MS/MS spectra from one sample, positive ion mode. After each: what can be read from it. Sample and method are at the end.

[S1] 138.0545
138.0560 [1.00] <C7H8NO2+ (precursor)>, 136.0376 [0.02], 122.9443 [0.02], 122.0552 [0.03], 120.9545 [0.03], 120.0427 [0.04] <C7H6NO+ (H2O lost)>, 112.9159 [0.02], 110.0398 [0.02], 98.0616 [0.02], 97.0108 [0.02], 96.9392 [0.03], 96.0780 [0.06], 95.0694 [0.08], 94.0653 [0.75] <C6H8N+ (CO2 lost)>, 93.0538 [0.14], 92.0506 [0.54] <C6H6N+ (CH2O2 lost)>, 81.9383 [0.28], 80.0445 [0.04], 79.0544 [0.02], 79.0423 [0.04], 78.0336 [0.09] <C5H4N+ (C2H4O2 lost)>, 68.0491 [0.08] <C4H6N+ (C3H2O2 lost)>, 67.0564 [0.04], 67.0422 [0.02], 65.0383 [0.09] <C5H5+ (C2H3NO2 lost)>, 57.9411 [0.02], 54.0432 [0.03], 53.0382 [0.05] <C4H5+ (C3H3NO2 lost)>, 53.0036 [0.05] <C3HO+ (C4H7NO lost)>, 52.9482 [0.08]
Which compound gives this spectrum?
The ion is C7H8NO2+. Likely class: Pyridines and derivatives. Estimated probability 1.00. Eluted at 2.0 min.

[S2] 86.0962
86.0974 [1.00] <C5H12N+ (precursor)>, 71.0720 [0.26], 69.0704 [0.57] <C5H9+ (NH3 lost)>, 69.0340 [0.08], 59.0108 [0.05], 58.0650 [0.63] <C3H8N+ (C2H4 lost)>, 56.0489 [0.20] <C3H6N+ (C2H6 lost)>
Annotation?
The ion is C5H12N+. Estimated probability 1.00. Eluted at 7.2 min.

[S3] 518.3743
334.2512 [0.05], 326.1840 [0.13] <C19H24N3O2+ (C14H24 lost)>, 316.1868 [0.05], 314.1816 [0.05], 224.1383 [0.10] <C11H18N3O2+>, 210.1264 [0.06] <C15H16N+>, 210.0892 [0.05] <C14H12NO+>, 198.1286 [0.06] <C14H16N+>, 184.1093 [0.10] <C8H14N3O2+>, 183.0893 [0.06], 170.0609 [0.11] <C11H8NO+>, 167.1165 [0.12] <C9H15N2O+>, 156.0796 [0.18] <C11H10N+>, 146.0882 [0.06], 145.0873 [0.13], 144.0805 [0.51] <C10H10N+>, 136.1214 [0.05], 133.0782 [0.06], 132.0850 [0.07], 131.0685 [0.11], 130.0652 [1.00] <C9H8N+>, 127.0484 [0.12], 121.1003 [0.10] <C9H13+>, 109.1015 [0.06] <C8H13+>, 105.0674 [0.05], 100.1110 [0.12] <C6H14N+>, 95.0843 [0.13] <C7H11+>, 94.0705 [0.05], 93.0677 [0.10], 87.0437 [0.10] <C4H7O2+>, 83.0927 [0.05], 81.0684 [0.45] <C6H9+>, 77.0380 [0.10] <C6H5+>, 69.0707 [0.10] <C5H9+>, 67.0534 [0.06] <C5H7+>, 59.0490 [0.25] <C3H7O+>
What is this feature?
Level 4: C33H47N3O2 | [M+H]+. Eluted at 4.7 min.

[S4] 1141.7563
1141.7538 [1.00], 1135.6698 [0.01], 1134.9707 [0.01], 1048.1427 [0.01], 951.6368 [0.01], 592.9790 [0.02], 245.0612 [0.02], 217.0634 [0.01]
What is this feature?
No annotation. Eluted at 3.4 min.

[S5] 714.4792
714.4740 [1.00] <C39H64N5O7+ (precursor)>, 688.4864 [0.06], 686.4843 [0.11] <C38H64N5O6+ (CO lost)>, 568.4111 [0.13], 567.4053 [0.53], 551.3982 [0.12], 550.4014 [0.16], 549.4009 [0.37], 497.3719 [0.11], 496.3704 [0.17], 488.2697 [0.07], 479.3787 [0.17], 479.3597 [0.26], 478.3623 [0.58], 450.3615 [0.07], 450.2751 [0.09], 449.3116 [0.10], 449.2736 [0.37] <C23H37N4O5+>, 404.2660 [0.06], 383.2843 [0.16] <C16H39N4O6+>, 375.1992 [0.10], 367.2799 [0.09] <C17H39N2O6+>, 366.2856 [0.13], 365.2793 [0.49] <C21H37N2O3+>, 351.2068 [0.11], 350.2025 [0.17] <C13H28N5O6+>, 284.1945 [0.17], 265.1642 [0.08], 238.1224 [0.09] <C16H16NO+>, 237.1199 [0.17] <C7H17N4O5+>, 213.1520 [0.27], 185.1293 [0.14] <C9H17N2O2+>, 157.1351 [0.08], 133.0816 [0.06], 86.0962 [0.36] <C5H12N+>, 72.0802 [0.33] <C4H10N+>
Identity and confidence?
Ion C39H64N5O7+, likely [M+H]+ of C39H63N5O7; structure open. Estimated probability 0.92. Eluted at 4.3 min.
Structure candidates for C39H63N5O7 [M+H]+, most likely first: 0.44 Scopularide C, CCCCCCC(C)CC(C)C1CC(=O)NCC(=O)NC(C(C)C)C(=O)NC(CC(C)C)C(=O)NC(C)C(=O)NC(Cc2ccccc2)C(=O)O1; 0.08 CCCCCCCCCC(C)C1CC(=O)NCC(=O)NC(C(C)C)C(=O)NC(CC(C)C)C(=O)NC(C)C(=O)NC(Cc2ccccc2)C(=O)O1 (in silico); 0.48 other

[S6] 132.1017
132.1018 [1.00] <C6H14NO2+ (precursor)>, 106.9560 [0.01], 105.9518 [0.05], 103.9564 [0.13], 91.0534 [0.03], 86.0961 [0.04] <C5H12N+ (CH2O2 lost)>, 75.0306 [0.03], 73.0285 [0.69] <C3H5O2+ (C3H9N lost)>, 64.9263 [0.05], 62.9295 [0.19], 61.0841 [0.10], 60.0810 [0.30] <C3H10N+ (C3H4O2 lost)>, 58.0670 [0.03]
Identity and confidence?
The ion is C6H14NO2+. Likely class: Organonitrogen compounds. Estimated probability 0.92. Eluted at 7.2 min.
Structure candidates for C6H14NO2 [M]+, most likely first: 0.48 2-formyloxyethyl(trimethyl)azanium, C[N+](C)(C)CCOC=O; 0.52 other

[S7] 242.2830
242.2838 [1.00] <C16H36N+ (precursor)>, 113.1362 [0.01], 86.1031 [0.01], 85.1020 [0.05] <C6H13+ (C10H23N lost)>, 72.0885 [0.03], 71.0861 [0.11] <C5H11+ (C11H25N lost)>, 57.0700 [0.09] <C4H9+ (C12H27N lost)>
Identity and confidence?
The ion is C16H36N+. Likely class: Organonitrogen compounds. Estimated probability 1.00. Eluted at 3.9 min.

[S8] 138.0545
138.0557 [1.00] <C7H8NO2+ (precursor)>, 136.0364 [0.06], 117.1018 [0.02], 109.9446 [0.05], 96.0767 [0.13], 95.0666 [0.14], 94.0651 [0.94] <C6H8N+ (CO2 lost)>, 93.0566 [0.09], 92.0501 [0.72] <C6H6N+ (CH2O2 lost)>, 82.9376 [0.03], 81.9365 [0.23], 79.0397 [0.05], 78.0341 [0.22] <C5H4N+ (C2H4O2 lost)>, 72.9365 [0.04], 67.0533 [0.06] <C5H7+ (C2HNO2 lost)>, 65.0393 [0.09] <C5H5+ (C2H3NO2 lost)>, 56.9405 [0.06], 53.0387 [0.06] <C4H5+ (C3H3NO2 lost)>
Identity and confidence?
The ion is C7H8NO2+. Likely class: Pyridines and derivatives. Estimated probability 1.00. Eluted at 2.4 min.

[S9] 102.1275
102.1283 [1.00] <C6H16N+ (precursor)>, 77.0381 [0.01], 75.1025 [0.04], 74.0948 [0.03] <C4H12N+ (C2H4 lost)>, 72.0836 [0.02], 60.0815 [0.02] <C3H10N+ (C3H6 lost)>, 59.0737 [0.09], 58.0653 [0.08] <C3H8N+ (C3H8 lost)>
What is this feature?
Ion C6H16N+, likely [M+H]+ of C6H15N; structure open. Estimated probability 0.99. Eluted at 6.1 min.
Structure candidates for C6H15N [M+H]+, most likely first: 0.33 Triethylamine, CCN(CC)CC; 0.03 hexylamine, CCCCCCN; 0.64 other

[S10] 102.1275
102.1278 [1.00] <C6H16N+ (precursor)>, 87.0429 [0.01], 86.0576 [0.01], 79.0541 [0.01], 77.0385 [0.03], 75.0994 [0.04], 74.9179 [0.01], 74.0969 [0.18] <C4H12N+ (C2H4 lost)>, 73.0485 [0.01], 72.0785 [0.04], 69.9161 [0.01], 69.0328 [0.02], 62.9942 [0.01], 60.0789 [0.05], 59.0731 [0.10], 58.0641 [0.04] <C3H8N+ (C3H8 lost)>, 55.0548 [0.02] <C4H7+ (C2H9N lost)>
Identity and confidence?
Ion C6H16N+, likely [M+H]+ of C6H15N; structure open. Likely class: Organonitrogen compounds. Estimated probability 0.95. Eluted at 5.1 min.
Structure candidates for C6H15N [M+H]+, most likely first: 0.36 Triethylamine, CCN(CC)CC; 0.09 hexylamine, CCCCCCN; 0.08 methanidyl(pentan-2-yl)azanium, [CH2-][NH2+]C(C)CCC; 0.47 other

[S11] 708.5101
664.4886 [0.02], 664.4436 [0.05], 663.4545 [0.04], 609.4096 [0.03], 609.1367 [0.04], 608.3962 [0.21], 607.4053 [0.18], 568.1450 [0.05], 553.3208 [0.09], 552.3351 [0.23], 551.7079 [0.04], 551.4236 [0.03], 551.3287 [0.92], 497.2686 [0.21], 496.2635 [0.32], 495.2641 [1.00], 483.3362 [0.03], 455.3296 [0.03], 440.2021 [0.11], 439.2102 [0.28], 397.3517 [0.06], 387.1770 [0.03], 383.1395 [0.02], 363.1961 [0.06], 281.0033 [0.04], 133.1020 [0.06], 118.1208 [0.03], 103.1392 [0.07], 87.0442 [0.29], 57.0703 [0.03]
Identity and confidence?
Unknown. Eluted at 5.9 min.

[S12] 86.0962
86.0956 [1.00] <C5H12N+ (precursor)>, 71.0725 [0.11], 69.0682 [0.27], 63.0223 [0.30], 62.9277 [0.14], 59.0485 [0.22], 58.0661 [0.73] <C3H8N+ (C2H4 lost)>, 56.0491 [0.22] <C3H6N+ (C2H6 lost)>
Identity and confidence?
Ion C5H12N+, likely [M+H]+ of C5H11N; structure open. Estimated probability 0.96. Eluted at 6.6 min.
Structure candidates for C5H11N [M+H]+, most likely first: 0.14 1-ethyl-2-methylaziridine, CCN1CC1C; 0.06 2-ethyl-2-methylaziridine, CCC1(C)CN1; 0.05 N-ethylprop-1-en-2-amine, C=C(C)NCC; 0.05 2-ethyl-3-methylaziridine, CCC1NC1C; 0.70 other

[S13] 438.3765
438.3755 [0.14] <C23H52NO6+ (precursor)>, 422.3576 [0.07], 421.3514 [0.19] <C23H49O6+ (NH3 lost)>, 240.1524 [0.12], 239.1491 [1.00] <C10H23O6+ (C13H29N lost)>, 133.0861 [0.09], 89.0601 [0.04], 87.0441 [0.02]
Identity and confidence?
Ion C23H52NO6+, likely [M+NH4]+ of C23H48O6; structure open. Estimated probability 0.93. Eluted at 4.3 min.
Structure candidates for C23H48O6 [M+NH4]+, most likely first: 0.16 2-[2-[2-[2-(2-tridecoxyethoxy)ethoxy]ethoxy]ethoxy]ethanol, CCCCCCCCCCCCCOCCOCCOCCOCCOCCO; 0.12 CCCCCCCCCCCC(C)OCCOCCOCCOCCOCCO (in silico); 0.72 other

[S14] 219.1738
203.1405 [0.10], 189.1243 [0.13], 173.0948 [0.13], 170.1102 [0.10], 161.1316 [0.15] <C12H17+ (C3H6O lost)>, 160.1236 [0.13], 155.0823 [0.34], 147.0791 [0.10] <C10H11O+ (C5H12 lost)>, 145.1003 [0.43] <C11H13+ (C4H10O lost)>, 145.0645 [0.17], 143.0849 [0.12], 141.0728 [0.19], 133.0615 [0.16], 130.0827 [0.10], 129.0703 [0.18], 122.0712 [0.22], 121.0987 [0.35], 119.0860 [0.71] <C9H11+ (C6H12O lost)>, 117.0686 [0.30] <C9H9+ (C6H14O lost)>, 115.0509 [0.10], 109.0624 [0.15], 105.0709 [0.54] <C8H9+ (C7H14O lost)>, 104.0565 [0.11], 93.0689 [0.29] <C7H9+ (C8H14O lost)>, 91.0540 [1.00] <C7H7+ (C8H16O lost)>, 90.0433 [0.15], 87.9494 [0.14], 79.0545 [0.15] <C6H7+ (C9H16O lost)>, 77.0381 [0.18] <C6H5+ (C9H18O lost)>, 69.0697 [0.18] <C5H9+ (C10H14O lost)>, 68.0577 [0.12], 67.0540 [0.19] <C5H7+ (C10H16O lost)>, 65.0414 [0.15], 58.0648 [0.15], 55.0540 [0.42] <C4H7+ (C11H16O lost)>, 53.0388 [0.41] <C4H5+ (C11H18O lost)>
Best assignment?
The ion is C15H23O+. Estimated probability 0.99. Eluted at 2.7 min.

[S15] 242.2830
242.2818 [0.15] <C16H36N+ (precursor)>, 229.1022 [0.10], 226.0763 [0.07], 203.0894 [0.08], 147.0826 [0.11], 136.8823 [0.16], 89.0420 [0.06], 85.0998 [0.24] <C6H13+ (C10H23N lost)>, 71.0867 [0.20] <C5H11+ (C11H25N lost)>, 58.0665 [0.03], 57.0700 [1.00] <C4H9+ (C12H27N lost)>
What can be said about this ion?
The ion is C16H36N+. Likely class: Organonitrogen compounds. Estimated probability 1.00. Eluted at 7.7 min.

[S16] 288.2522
227.1970 [0.03], 212.0757 [0.03], 146.0692 [0.03], 146.0065 [0.10], 136.0288 [0.05], 134.0564 [0.05], 118.0656 [0.04], 117.0642 [0.06], 109.1012 [0.03], 107.0906 [0.17], 106.0855 [0.41] <C4H12NO2+ (C12H22O lost)>, 95.0835 [0.12], 88.0760 [0.88] <C4H10NO+>, 81.0707 [0.03], 79.0542 [0.03], 71.0846 [0.15] <C5H11+>, 71.0666 [0.16], 70.0660 [0.66] <C4H8N+>, 69.0706 [0.04] <C5H9+>, 68.0596 [0.09], 67.0565 [0.04], 57.0697 [1.00] <C4H9+>, 55.0550 [0.07] <C4H7+>
Identity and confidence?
The ion is C16H34NO3+. Estimated probability 1.00. Eluted at 3.3 min.

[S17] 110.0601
110.0599 [1.00] <C6H8NO+ (precursor)>, 97.0109 [0.01], 96.0051 [0.02], 95.0590 [0.01], 94.0289 [0.19] <C5H4NO+ (CH4 lost)>, 92.0482 [0.04] <C6H6N+ (H2O lost)>, 83.0692 [0.02], 83.0607 [0.02], 83.0418 [0.01], 82.0656 [0.14] <C5H8N+ (CO lost)>, 81.9371 [0.13], 81.0562 [0.02], 80.0519 [0.10], 70.0648 [0.05], 70.0311 [0.05], 69.9803 [0.01], 68.9434 [0.02], 68.0479 [0.02] <C4H6N+ (C2H2O lost)>, 67.9368 [0.05], 67.0407 [0.34], 66.0319 [0.02], 65.0385 [0.10] <C5H5+ (CH3NO lost)>, 56.9666 [0.03], 56.9410 [0.03], 55.9338 [0.17], 55.0537 [0.04] <C4H7+ (C2HNO lost)>, 55.0305 [0.04]
What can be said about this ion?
Ion C6H8NO+, likely [M+H]+ of C6H7NO; structure open. Estimated probability 0.97. Eluted at 0.3 min.
Structure candidates for C6H7NO [M+H]+, most likely first: 0.22 6-Methyl-3-hydroxypyridine, Cc1ccc(O)cn1; 0.13 3-Hydroxy-2-methylpyridine, Cc1ncccc1O; 0.07 1-Methyl-2-pyridone, Cn1ccccc1=O; 0.58 other

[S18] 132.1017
132.1019 [1.00] <C6H14NO2+ (precursor)>, 105.9527 [0.08], 103.9557 [0.08], 89.0581 [0.04] <C4H9O2+ (C2H5N lost)>, 74.0396 [0.04], 74.0307 [0.07], 73.0285 [0.61] <C3H5O2+ (C3H9N lost)>, 64.9276 [0.06], 62.9292 [0.11], 60.0807 [0.30] <C3H10N+ (C3H4O2 lost)>, 58.0650 [0.04] <C3H8N+ (C3H6O2 lost)>
What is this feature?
The ion is C6H14NO2+. Estimated probability 0.92. Eluted at 5.8 min.
Structure candidates for C6H14NO2 [M]+, most likely first: 0.48 2-formyloxyethyl(trimethyl)azanium, C[N+](C)(C)CCOC=O; 0.52 other

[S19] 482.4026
482.4076 [0.65] <C25H56NO7+ (precursor)>, 467.3929 [0.05], 467.3315 [0.04], 466.3916 [0.04], 466.3721 [0.04] <C24H52NO7+ (CH4 lost)>, 465.3763 [0.24] <C25H53O7+ (NH3 lost)>, 461.8258 [0.03], 370.7335 [0.04], 362.2228 [0.03], 303.1921 [0.02], 285.1700 [0.03], 284.1774 [0.17], 283.1759 [1.00] <C12H27O7+ (C13H29N lost)>, 239.1436 [0.03], 177.1128 [0.04], 133.0876 [0.02], 99.1184 [0.02], 89.0588 [0.14]
Best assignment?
Ion C25H56NO7+, likely [M+NH4]+ of C25H52O7; structure open. Likely class: Organooxygen compounds. Estimated probability 0.94. Eluted at 4.2 min.
Structure candidates for C25H52O7 [M+NH4]+, most likely first: 0.30 CCCCCCCCCCCCCOCCOCCOCCOCCOCCOCCO; 0.06 CCCCCCCCCCCC(C)OCCOCCOCCOCCOCCOCCO (in silico); 0.03 CCCCCCC(CCCCC)COCCOCCOCCOCCOCCOCCO; 0.61 other

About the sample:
Acquired on: 6545 Quadrupole Time-of-Flight (Agilent)
Preparation in this study: Fungi grown on solid agar plates, extracted with EtOAc, analysed by LC-MS on an Agilent 6545 Q-TOF in positive mode.
Medium: YES agar
Run type: medium control
Project: CMB-F115 Scopulariopsis Lipodepsipeptides
